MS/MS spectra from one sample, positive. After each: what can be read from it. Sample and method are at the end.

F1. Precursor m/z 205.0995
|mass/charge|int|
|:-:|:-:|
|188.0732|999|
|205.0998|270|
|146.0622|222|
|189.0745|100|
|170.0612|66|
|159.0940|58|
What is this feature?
Ion formula C11H13N2O2+; adduct and structure open. Likely class: Indoles and derivatives. Estimated probability 1.00. Observed at 1.1 min.
Peak formulas, by exact mass: 205.0998 C11H13N2O2+ (precursor) | 188.0732 C11H10NO2+ (NH3 lost) | 170.0612 C11H8NO+ (H2O + NH3 lost) | 159.0940 C10H11N2+ (CH2O2 lost) | 146.0622 C9H8NO+ (C2H5NO lost)

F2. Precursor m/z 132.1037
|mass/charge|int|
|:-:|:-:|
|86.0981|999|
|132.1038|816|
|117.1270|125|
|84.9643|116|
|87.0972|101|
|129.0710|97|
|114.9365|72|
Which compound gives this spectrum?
Ion C6H14NO2+, likely [M+H]+ of C6H13NO2; structure open. Likely class: Carboxylic acids and derivatives. Estimated probability 0.97. Observed at 2.0 min.
Structure candidates for C6H13NO2 [M+H]+, most likely first: Leucine, CC(C)CC(N)C(=O)O, p=0.30 | Isoleucine, CCC(C)C(N)C(=O)O, p=0.06 | none of these, p=0.64
Peak formulas, by exact mass: 132.1038 C6H14NO2+ (precursor) | 86.0981 C5H12N+ (CH2O2 lost)

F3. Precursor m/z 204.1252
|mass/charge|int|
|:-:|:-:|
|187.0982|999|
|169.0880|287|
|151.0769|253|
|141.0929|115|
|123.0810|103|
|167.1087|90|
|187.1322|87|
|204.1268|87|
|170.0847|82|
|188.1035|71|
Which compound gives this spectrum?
Ion formula C9H18NO4+; adduct and structure open. Estimated probability 0.96. Observed at 2.1 min.
Peak formulas, by exact mass: 204.1268 C9H18NO4+ (precursor) | 187.0982 C9H15O4+ (NH3 lost) | 169.0880 C9H13O3+ (H2O + NH3 lost) | 151.0769 C9H11O2+ (2 H2O + NH3 lost) | 141.0929 C8H13O2+ (CH5NO2 lost) | 123.0810 C8H11O+ (CH7NO3 lost)

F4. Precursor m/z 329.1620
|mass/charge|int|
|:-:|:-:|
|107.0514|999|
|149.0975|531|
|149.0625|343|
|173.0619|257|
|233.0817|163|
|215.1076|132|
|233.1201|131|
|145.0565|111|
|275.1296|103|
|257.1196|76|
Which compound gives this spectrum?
Ion C16H25O7+, likely [M+H]+ of C16H24O7; structure open. Estimated probability 0.95. Observed at 2.5 min.
Structure candidates for C16H24O7 [M+H]+, most likely first: Rhododendrin, CC(CCc1ccc(O)cc1)OC1OC(CO)C(O)C(O)C1O, p=0.47 | CC(O)CCc1ccc(OC2OC(CO)C(O)C(O)C2O)cc1, p=0.10 | none of these, p=0.43
Peak formulas, by exact mass: 275.1296 C16H19O4+ (3 H2O lost) | 257.1196 C16H17O3+ (H8O4 lost) | 233.1201 C14H17O3+ (C2H8O4 lost) | 233.0817 C13H13O4+ (C3H12O3 lost) | 215.1076 C14H15O2+ (C2H10O5 lost) | 173.0619 C11H9O2+ (C5H16O5 lost) | 149.0975 C10H13O+ (C6H12O6 lost) | 149.0625 C9H9O2+ (C7H16O5 lost) | 107.0514 C7H7O+

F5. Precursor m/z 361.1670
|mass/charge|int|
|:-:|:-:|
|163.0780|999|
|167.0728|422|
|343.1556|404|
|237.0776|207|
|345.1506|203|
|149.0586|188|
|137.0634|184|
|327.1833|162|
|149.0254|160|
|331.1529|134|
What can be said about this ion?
Ion formula C20H25O6+; adduct and structure open. Estimated probability 0.99. Observed at 2.9 min.
Peak formulas, by exact mass: 343.1556 C20H23O5+ (H2O lost) | 237.0776 C12H13O5+ (C8H12O lost) | 167.0728 C9H11O3+ (C11H14O3 lost) | 163.0780 C10H11O2+ (C10H14O4 lost) | 149.0254 C8H5O3+

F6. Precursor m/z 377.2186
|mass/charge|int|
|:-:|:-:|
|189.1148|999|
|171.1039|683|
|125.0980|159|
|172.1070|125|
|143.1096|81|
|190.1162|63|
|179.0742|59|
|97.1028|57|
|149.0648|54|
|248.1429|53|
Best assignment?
Ion formula C18H33O8+; adduct and structure open. Estimated probability 0.94. Observed at 3.1 min.
Peak formulas, by exact mass: 189.1148 C9H17O4+ (C9H16O4 lost) | 171.1039 C9H15O3+ | 143.1096 C8H15O2+ | 125.0980 C8H13O+ | 97.1028 C7H13+

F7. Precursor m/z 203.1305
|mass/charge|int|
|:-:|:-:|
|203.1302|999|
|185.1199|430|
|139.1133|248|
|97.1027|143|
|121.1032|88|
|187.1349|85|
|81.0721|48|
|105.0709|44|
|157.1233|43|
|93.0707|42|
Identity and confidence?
Ion C10H19O4+, likely [M+H]+ of C10H18O4; structure open. Likely class: Fatty Acyls. Estimated probability 0.93. Observed at 3.5 min.
Structure candidates for C10H18O4 [M+H]+, most likely first: Sebacic acid, O=C(O)CCCCCCCCC(=O)O, p=0.47 | none of these, p=0.53
Peak formulas, by exact mass: 203.1302 C10H19O4+ (precursor) | 185.1199 C10H17O3+ (H2O lost) | 157.1233 C9H17O2+ (CH2O2 lost) | 139.1133 C9H15O+ (CH2O2 + H2O lost) | 121.1032 C9H13+ (CH6O4 lost) | 105.0709 C8H9+ (C2H10O4 lost) | 97.1027 C7H13+ (C3H6O4 lost) | 93.0707 C7H9+ (C3H10O4 lost) | 81.0721 C6H9+ (C4H10O4 lost)

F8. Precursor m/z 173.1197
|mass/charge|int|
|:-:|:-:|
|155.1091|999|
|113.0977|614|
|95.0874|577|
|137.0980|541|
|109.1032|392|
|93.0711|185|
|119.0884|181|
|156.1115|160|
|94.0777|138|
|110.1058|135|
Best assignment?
Ion C9H17O3+, likely [M+H]+ of C9H16O3; structure open. Estimated probability 0.89. Observed at 3.5 min.
Peak formulas, by exact mass: 155.1091 C9H15O2+ (H2O lost) | 137.0980 C9H13O+ (2 H2O lost) | 113.0977 C7H13O+ (C2H4O2 lost) | 109.1032 C8H13+ (CH2O2 + H2O lost) | 95.0874 C7H11+ (C2H6O3 lost) | 93.0711 C7H9+ (C2H8O3 lost)

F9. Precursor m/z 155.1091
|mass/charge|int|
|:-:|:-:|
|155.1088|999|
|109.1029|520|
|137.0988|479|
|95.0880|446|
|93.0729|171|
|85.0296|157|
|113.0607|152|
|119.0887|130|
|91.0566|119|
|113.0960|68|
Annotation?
Ion formula C9H15O2+; adduct and structure open. Estimated probability 1.00. Observed at 3.5 min.
Peak formulas, by exact mass: 155.1088 C9H15O2+ (precursor) | 137.0988 C9H13O+ (H2O lost) | 113.0960 C7H13O+ (C2H2O lost) | 113.0607 C6H9O2+ (C3H6 lost) | 109.1029 C8H13+ (CH2O2 lost) | 95.0880 C7H11+ (C2H4O2 lost) | 91.0566 C7H7+ (C2H8O2 lost) | 85.0296 C4H5O2+ (C5H10 lost)

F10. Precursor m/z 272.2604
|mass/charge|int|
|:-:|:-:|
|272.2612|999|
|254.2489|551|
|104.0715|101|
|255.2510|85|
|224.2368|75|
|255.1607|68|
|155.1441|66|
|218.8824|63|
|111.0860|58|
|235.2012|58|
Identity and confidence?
Ion formula C16H34NO2+; adduct and structure open. Estimated probability 0.97. Observed at 4.9 min.
Peak formulas, by exact mass: 272.2612 C16H34NO2+ (precursor) | 254.2489 C16H32NO+ (H2O lost) | 224.2368 C15H30N+ (CH4O2 lost) | 155.1441 C10H19O+ (C6H15NO lost) | 104.0715 C4H10NO2+ (C12H24 lost)

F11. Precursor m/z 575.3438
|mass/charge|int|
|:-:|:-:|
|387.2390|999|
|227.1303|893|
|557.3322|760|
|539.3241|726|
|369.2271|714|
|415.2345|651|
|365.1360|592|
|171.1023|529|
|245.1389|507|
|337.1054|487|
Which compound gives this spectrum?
Ion C29H51O11+, likely [M+H]+ of C29H50O11; structure open. Likely class: Glycerolipids. Estimated probability 0.91. Observed at 5.2 min.
Peak formulas, by exact mass: 557.3322 C29H49O10+ (H2O lost) | 539.3241 C29H47O9+ (2 H2O lost) | 415.2345 C21H35O8+ (C8H16O3 lost) | 387.2390 C20H35O7+ (C9H16O4 lost) | 369.2271 C20H33O6+ | 245.1389 C12H21O5+ | 227.1303 C12H19O4+ | 171.1023 C9H15O3+

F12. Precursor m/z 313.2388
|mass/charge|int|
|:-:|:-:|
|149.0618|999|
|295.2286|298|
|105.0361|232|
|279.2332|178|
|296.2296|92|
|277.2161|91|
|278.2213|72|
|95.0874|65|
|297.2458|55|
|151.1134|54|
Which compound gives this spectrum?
Best ion formula, uncertain: C18H33O4+. Estimated probability 0.90. Observed at 5.2 min.
Peak formulas, by exact mass: 295.2286 C18H31O3+ (H2O lost) | 277.2161 C18H29O2+ (2 H2O lost) | 151.1134 C10H15O+ (C8H18O3 lost) | 149.0618 C9H9O2+ (C9H24O2 lost) | 105.0361 C7H5O+ | 95.0874 C7H11+

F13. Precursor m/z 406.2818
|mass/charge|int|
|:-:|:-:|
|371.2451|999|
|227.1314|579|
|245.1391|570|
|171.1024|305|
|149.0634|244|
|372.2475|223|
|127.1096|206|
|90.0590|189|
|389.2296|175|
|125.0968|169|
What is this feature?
Ion formula C20H40NO7+; adduct and structure open. This ion alone may not settle the call. Estimated probability 0.96. Observed at 5.6 min.
Peak formulas, by exact mass: 371.2451 C20H35O6+ (H2O + NH3 lost) | 245.1391 C12H21O5+ (C8H19NO2 lost) | 171.1024 C9H15O3+ | 125.0968 C8H13O+

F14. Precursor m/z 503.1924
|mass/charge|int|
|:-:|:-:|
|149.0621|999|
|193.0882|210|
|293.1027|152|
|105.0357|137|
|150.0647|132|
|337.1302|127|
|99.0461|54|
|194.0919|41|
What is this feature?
Ion C26H31O10+, likely [M+H]+ of C26H30O10; structure open. Estimated probability 0.96. Observed at 5.6 min.
Structure candidates for C26H30O10 [M+H]+, most likely first: O=C(CCC(=O)OCCOCCOC(=O)c1ccccc1)OCCOCCOC(=O)c1ccccc1 (in silico), p=0.22 | none of these, p=0.78
Peak formulas, by exact mass: 337.1302 C17H21O7+ (C9H10O3 lost) | 293.1027 C15H17O6+ | 193.0882 C11H13O3+ | 149.0621 C9H9O2+ | 105.0357 C7H5O+ | 99.0461 C5H7O2+

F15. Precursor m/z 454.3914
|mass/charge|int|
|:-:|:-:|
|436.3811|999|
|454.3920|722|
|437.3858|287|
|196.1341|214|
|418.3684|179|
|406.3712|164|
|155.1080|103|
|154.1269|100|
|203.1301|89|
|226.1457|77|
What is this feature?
Best ion formula, uncertain: C27H52NO4+. Estimated probability 0.59. Observed at 8.6 min.
Peak formulas, by exact mass: 454.3920 C27H52NO4+ (precursor) | 436.3811 C27H50NO3+ (H2O lost) | 418.3684 C27H48NO2+ (2 H2O lost) | 406.3712 C26H48NO2+ (CH4O2 lost) | 226.1457 C12H20NO3+ | 203.1301 C10H19O4+ | 196.1341 C11H18NO2+ | 155.1080 C9H15O2+

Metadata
Organism: Homo sapiens
Instrument: maXis
Study design: Skin and body-site metabolomes of human volunteers (surfers) sampled at several body sites. Each volunteer was swabbed at up to nine body sites, allowing comparison of metabolite profiles between body sites.
Preparation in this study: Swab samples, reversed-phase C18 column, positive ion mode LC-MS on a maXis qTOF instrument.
Sample: method: C18 column, positive mode, maXis; material: skin swab, navel
Title: Surferbiome Morocco
